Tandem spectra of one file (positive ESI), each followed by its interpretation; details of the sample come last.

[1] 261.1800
55.0601,0.022;
56.0524,0.236;
57.0368,0.039;
59.0525,0.021;
69.0715,0.247;
72.0819,0.050 (C4H10N+);
74.0613,0.413;
84.0469,0.077;
86.0973,1.000 (C5H12N+);
102.0537,0.074;
128.0561,0.028;
129.0692,0.028;
130.0634,0.049;
130.0868,0.413 (C6H12NO2+);
132.0817,0.058 (C9H10N+);
142.0703,0.044;
144.0803,0.044 (C10H10N+);
145.0735,0.027;
146.0624,0.026;
148.0972,0.809 (C6H14NO3+);
154.0654,0.085;
155.0729,0.081;
156.0820,0.032;
158.0813,0.128 (C7H12NO3+);
160.0749,0.033;
168.0848,0.024;
169.0826,0.036;
170.0943,0.051;
184.0713,0.084;
187.1076,0.035;
187.1525,0.021;
188.0755,0.025;
198.0801,0.021;
226.0881,0.041;
243.1609,0.024;
244.0871,0.029
Result: Ion C12H25N2O4+, likely [M+H]+ of C12H24N2O4; structure open. Likely class: Carboxylic acids and derivatives. Eluted at 329 s.
Structure candidates for C12H24N2O4 [M+H]+, most likely first: 20% CCOC(=O)C(NC(=O)C(N)C(C)CC)C(C)O (in silico); 80% something else

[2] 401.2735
55.0573,0.040;
69.0727,0.030;
72.0823,0.460;
86.0978,0.398;
158.0992,0.050;
173.0918,0.036;
185.1646,1.000 (C10H21N2O+);
189.1241,0.503 (C8H17N2O3+);
213.1607,0.708 (C11H21N2O2+);
302.2126,0.031;
312.2295,0.111 (C16H30N3O3+);
383.1729,0.032;
401.2690,0.093
Result: Ion C19H37N4O5+, likely [M+H]+ of C19H36N4O5; structure open. Eluted at 330 s.

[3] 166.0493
50.0204,0.033;
51.0240,0.134 (C4H3+);
52.0217,0.248;
53.0415,0.164;
77.0384,0.130 (C6H5+);
78.0347,0.872 (C5H4N+);
79.0441,0.104;
80.0493,0.409 (C5H6N+);
93.0681,0.060;
102.0340,0.268 (C7H4N+);
103.0571,0.158;
104.0505,0.024;
106.0286,0.064 (C6H4NO+);
120.0791,0.120;
122.0232,0.198 (C6H4NO2+);
124.0394,0.981 (C6H6NO2+);
130.0332,0.071;
148.0392,1.000 (C8H6NO2+);
166.0499,0.960 (C8H8NO3+ precursor)
Result: Ion C8H8NO3+, likely [M+H]+ of C8H7NO3; structure open. Likely class: Pyridines and derivatives. Eluted at 337 s.
Structure candidates for C8H7NO3 [M+H]+, most likely first: 10% 2-acetylpyridine-3-carboxylic acid, CC(=O)c1ncccc1C(=O)O; 4% 6-acetylpyridine-3-carboxylic acid, CC(=O)c1ccc(C(=O)O)cn1; 86% something else

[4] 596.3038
70.0663,0.053 (C4H8N+);
86.0974,0.035;
129.0640,0.026;
130.0489,0.070;
147.0763,0.148 (C5H11N2O3+);
227.1026,0.078 (C10H15N2O4+);
240.0938,0.054 (C5H14N5O6+);
244.1293,1.000;
325.1784,0.031;
353.1823,0.032;
357.2054,0.021;
578.2709,0.022;
596.3069,0.199 (C26H42N7O9+ precursor)
Result: Ion C26H42N7O9+, likely [M+H]+ of C26H41N7O9; structure open. Eluted at 337 s.

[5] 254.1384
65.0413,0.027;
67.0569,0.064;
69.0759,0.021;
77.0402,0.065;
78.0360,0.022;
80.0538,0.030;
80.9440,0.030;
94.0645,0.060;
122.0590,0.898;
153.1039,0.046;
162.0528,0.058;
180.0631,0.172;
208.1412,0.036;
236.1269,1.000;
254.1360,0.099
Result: Unassigned. Eluted at 344 s.

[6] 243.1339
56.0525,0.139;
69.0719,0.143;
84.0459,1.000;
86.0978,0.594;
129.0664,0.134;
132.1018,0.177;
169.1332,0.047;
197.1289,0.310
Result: Not annotated. Eluted at 345 s.

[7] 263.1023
70.0677,0.263;
77.0406,0.124;
91.0538,0.066 (C7H7+);
93.0687,0.049;
103.0546,0.297 (C8H7+);
105.0707,0.048 (C8H9+);
107.0494,0.028;
116.0714,0.289 (C5H10NO2+);
117.0576,0.033;
120.0804,1.000 (C8H10N+);
130.0656,0.052 (C9H8N+);
132.0800,0.276 (C9H10N+);
136.0729,0.035;
189.1076,0.044;
217.0943,0.022
Result: Ion formula probably C13H15N2O4+. Eluted at 352 s.
Structure candidates for C13H14N2O4 [M+H]+, most likely first: 6% O=C(O)CC1NC(=O)C(Cc2ccccc2)NC1=O; 5% 2-(3-benzyl-2,5-dioxopiperazin-1-yl)acetic acid, O=C(O)CN1CC(=O)NC(Cc2ccccc2)C1=O; 89% something else

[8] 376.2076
69.0728,0.034;
72.0471,0.140;
86.0976,0.364 (C5H12N+);
100.0481,0.033;
118.0494,0.334 (C4H8NO3+);
145.0613,0.183 (C5H9N2O3+);
151.0837,0.020;
185.1245,0.090;
186.1093,0.022;
213.1221,0.072;
231.1336,1.000 (C10H19N2O4+);
259.1169,0.093;
259.1364,0.040;
259.1467,0.040;
330.1506,0.045
Result: Ion C16H30N3O7+, likely [M+H]+ of C16H29N3O7; structure open. Eluted at 353 s.
Structure candidates for C16H29N3O7 [M+H]+, most likely first: 7% CCC(C)C(NC(=O)C(N)CC(O)C(=O)O)C(=O)NC(C(=O)O)C(C)C (in silico); 4% CC(C)CC(NC(=O)C(N)CC(O)C(=O)O)C(=O)NC(C(=O)O)C(C)C (in silico); 89% something else

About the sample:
Source given for the study: vinegar
Acquired on: Agilent 5977B,  TripleTOF5600
This injection: material: commercial vinegar
Dataset: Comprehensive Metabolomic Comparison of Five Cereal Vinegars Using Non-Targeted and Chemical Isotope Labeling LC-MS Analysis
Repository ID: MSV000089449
